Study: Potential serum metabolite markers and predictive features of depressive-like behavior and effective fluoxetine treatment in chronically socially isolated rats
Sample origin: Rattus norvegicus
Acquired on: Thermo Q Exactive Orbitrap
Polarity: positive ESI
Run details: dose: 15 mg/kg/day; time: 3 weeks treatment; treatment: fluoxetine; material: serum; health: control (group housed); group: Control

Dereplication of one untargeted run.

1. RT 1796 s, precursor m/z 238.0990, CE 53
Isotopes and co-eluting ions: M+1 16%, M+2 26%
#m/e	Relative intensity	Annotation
67.0550	468	C5H7+
69.9453	386
71.0281	370
89.0388	1006	C7H5+
115.0549	1071	C9H7+
116.0625	938
125.0158	10000	C7H6Cl+
128.0628	1417	C10H8+•
129.0702	861	C10H9+
156.8363	448
179.0630	439
220.0903	622
238.1003	745	C13H17ClNO+ (precursor)
Interpretation: Formula C13H16ClNO, ion [M+H]+. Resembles Ketamine (C1CCCC(=O)C1(NC)c1ccccc1Cl) but not peak for peak; possibly an isomer. Class: Benzene and substituted derivatives.

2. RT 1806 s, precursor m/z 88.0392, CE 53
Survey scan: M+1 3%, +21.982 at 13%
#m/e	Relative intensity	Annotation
58.0656	393
64.9913	316
70.0291	535	C3H4NO+
70.0656	1058
71.0130	10000	C3H3O2+
88.0393	2368	C3H6NO2+ (precursor)
Interpretation: Ion formula C3H6NO2+; adduct and structure open. Confidence 1.00.

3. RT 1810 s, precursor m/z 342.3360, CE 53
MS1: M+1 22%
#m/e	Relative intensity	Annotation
56.0734	1809
57.0703	2112	C4H9+
75.0830	2009
77.0926	2064
283.2644	10000	C18H35O2+
Interpretation: Ion formula C21H44NO2+; adduct and structure open. Confidence 0.97.
Structure candidates for C21H44NO2 [M]+, most likely first: 0.24 hexadecanoylcholine, CCCCCCCCCCCCCCCC(=O)OCC[N+](C)(C)C; 0.76 none of these

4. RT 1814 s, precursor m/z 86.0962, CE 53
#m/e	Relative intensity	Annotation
56.0499	2830	C3H6N+
57.0578	1834
58.0655	7190	C3H8N+
70.0798	1480
71.0732	8802
86.0966	10000	C5H12N+ (precursor)
Interpretation: Ion formula C5H12N+; adduct and structure open. Likely class: Organonitrogen compounds. Confidence 1.00.

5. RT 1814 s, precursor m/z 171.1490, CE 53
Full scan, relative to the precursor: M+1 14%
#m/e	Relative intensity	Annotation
55.0548	4019	C4H7+
72.0447	10000	C3H6NO+
76.9242	3208
91.0252	3472
91.9517	4053
Interpretation: Ion formula C9H19N2O+; adduct and structure open. Likely class: Organic carbonic acids and derivatives. Confidence 0.92.
Structure candidates for C9H18N2O [M+H]+, most likely first: 0.25 3-Cyclohexyl-1,1-dimethylurea, CN(C)C(=O)NC1CCCCC1; 0.75 none of these

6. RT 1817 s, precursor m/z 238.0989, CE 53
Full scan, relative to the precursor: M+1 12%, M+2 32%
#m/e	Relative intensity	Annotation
75.8753	545
89.0388	1367	C7H5+
95.0491	462	C6H7O+
115.0546	1052	C9H7+
116.0624	829
125.0158	10000	C7H6Cl+
128.0628	1453	C10H8+•
153.0951	591
179.0628	652	C11H12Cl+
220.0897	797	C13H15ClN+
238.1011	892	C13H17ClNO+ (precursor)
Interpretation: Ion formula C13H17ClNO+; adduct and structure open. Likely class: Benzene and substituted derivatives. Confidence 0.99.

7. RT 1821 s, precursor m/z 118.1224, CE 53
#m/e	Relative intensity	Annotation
55.0547	4241	C4H7+
58.0657	5186	C3H8N+
59.0733	1250
72.0810	10000	C4H10N+
77.9574	836
78.0079	897
91.9492	1427
91.9544	917
118.1237	996	C6H16NO+ (precursor)
Interpretation: Ion formula C6H16NO+; adduct and structure open. Likely class: Organonitrogen compounds. Confidence 1.00.
Structure candidates for C6H16NO [M]+, most likely first: 0.10 2-methylcholine, CC(O)C[N+](C)(C)C; 0.90 none of these

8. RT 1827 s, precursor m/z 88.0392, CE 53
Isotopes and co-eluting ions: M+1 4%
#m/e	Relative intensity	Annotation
70.0289	494	C3H4NO+
70.0654	942
71.0131	10000	C3H3O2+
88.0398	2075	C3H6NO2+ (precursor)
Interpretation: Ion formula C3H6NO2+; adduct and structure open. Confidence 1.00.

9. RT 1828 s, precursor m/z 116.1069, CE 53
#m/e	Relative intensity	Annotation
70.0655	10000	C4H8N+
71.0129	5317
88.0397	3904
Interpretation: Ion formula C6H14NO+; adduct and structure open. Confidence 1.00.

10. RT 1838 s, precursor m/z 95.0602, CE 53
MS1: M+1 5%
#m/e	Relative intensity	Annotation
54.0344	10000	C3H4N+
91.9520	336
Interpretation: Ion formula C5H7N2+; adduct and structure open. Confidence 0.99.

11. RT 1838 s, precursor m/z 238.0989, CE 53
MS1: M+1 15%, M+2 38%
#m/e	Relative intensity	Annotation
54.9681	455
89.0391	1000	C7H5+
91.8802	570
111.9897	553
115.0547	1039	C9H7+
125.0156	10000	C7H6Cl+
127.1181	566
128.0628	662
129.0701	748	C10H9+
238.0999	2019	C13H17ClNO+ (precursor)
Interpretation: Ion formula C13H17ClNO+; adduct and structure open. Likely class: Benzene and substituted derivatives. Confidence 0.99.

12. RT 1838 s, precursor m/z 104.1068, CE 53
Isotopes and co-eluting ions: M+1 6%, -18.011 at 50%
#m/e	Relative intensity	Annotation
58.0656	1879	C3H8N+
60.0812	3740	C3H10N+
93.8698	181
104.1073	10000	C5H14NO+ (precursor)
Interpretation: Ion formula C5H14NO+; adduct and structure open. Likely class: Organonitrogen compounds. Confidence 1.00.

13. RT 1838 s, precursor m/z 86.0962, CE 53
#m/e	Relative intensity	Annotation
56.0500	3950	C3H6N+
58.0655	4463	C3H8N+
71.0732	10000
86.0967	9185	C5H12N+ (precursor)
Interpretation: Ion formula C5H12N+; adduct and structure open. Likely class: Organonitrogen compounds. Confidence 1.00.

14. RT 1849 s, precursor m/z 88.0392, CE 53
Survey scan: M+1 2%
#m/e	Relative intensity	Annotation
50.9385	349
58.0656	467
59.0736	336
70.0290	704	C3H4NO+
70.0654	884
71.0130	10000	C3H3O2+
88.0396	2010	C3H6NO2+ (precursor)
Interpretation: Ion formula C3H6NO2+; adduct and structure open. Confidence 1.00.

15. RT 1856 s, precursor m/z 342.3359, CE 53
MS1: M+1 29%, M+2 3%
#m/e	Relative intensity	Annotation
57.0703	4783	C4H9+
91.9492	2477
108.9458	2627
283.2636	10000	C18H35O2+
Interpretation: Ion formula C21H44NO2+; adduct and structure open. Confidence 0.98.

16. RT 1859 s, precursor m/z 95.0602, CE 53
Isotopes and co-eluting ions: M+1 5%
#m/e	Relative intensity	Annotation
54.0344	10000	C3H4N+
Interpretation: Ion formula C5H7N2+; adduct and structure open. Confidence 0.99.

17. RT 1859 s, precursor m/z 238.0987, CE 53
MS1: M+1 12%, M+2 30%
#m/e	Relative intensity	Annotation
52.0267	405
89.0388	916	C7H5+
115.0550	688	C9H7+
125.0157	10000	C7H6Cl+
128.0623	1089	C10H8+•
141.0700	487	C11H9+
163.0309	850	C10H8Cl+
177.0728	479
179.0632	648
187.7967	594
220.0898	977
238.0988	2551	C13H17ClNO+ (precursor)
Interpretation: Level 3: C13H16ClNO | [M+H]+ | Ketamine or isomer | CNC1(c2ccccc2Cl)CCCCC1=O. Class: Benzenoids > Benzene and substituted derivatives.

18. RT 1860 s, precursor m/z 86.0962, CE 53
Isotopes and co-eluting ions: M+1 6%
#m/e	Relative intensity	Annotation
56.0500	4795	C3H6N+
58.0656	3789	C3H8N+
71.0732	10000
86.0967	5024	C5H12N+ (precursor)
Interpretation: Ion formula C5H12N+; adduct and structure open. Likely class: Organonitrogen compounds. Confidence 1.00.

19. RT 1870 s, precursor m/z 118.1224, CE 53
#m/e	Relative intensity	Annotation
55.0547	2844	C4H7+
58.0655	5186	C3H8N+
59.0496	1737	C3H7O+
59.0734	1875
72.0810	10000	C4H10N+
118.1230	3196	C6H16NO+ (precursor)
Interpretation: Ion formula C6H16NO+; adduct and structure open. Likely class: Organonitrogen compounds. Confidence 1.00.
Structure candidates for C6H16NO [M]+, most likely first: 0.10 2-methylcholine, CC(O)C[N+](C)(C)C; 0.90 none of these

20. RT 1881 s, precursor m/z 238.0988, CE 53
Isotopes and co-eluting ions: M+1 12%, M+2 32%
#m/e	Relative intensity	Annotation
89.0390	863	C7H5+
115.0543	659	C9H7+
125.0157	10000	C7H6Cl+
128.0614	635
129.0699	1160	C10H9+
163.0322	571	C10H8Cl+
178.1819	548
207.0590	823
230.0474	580
238.1007	1295	C13H17ClNO+ (precursor)
Interpretation: Ion formula C13H17ClNO+; adduct and structure open. Likely class: Benzene and substituted derivatives. Confidence 1.00.
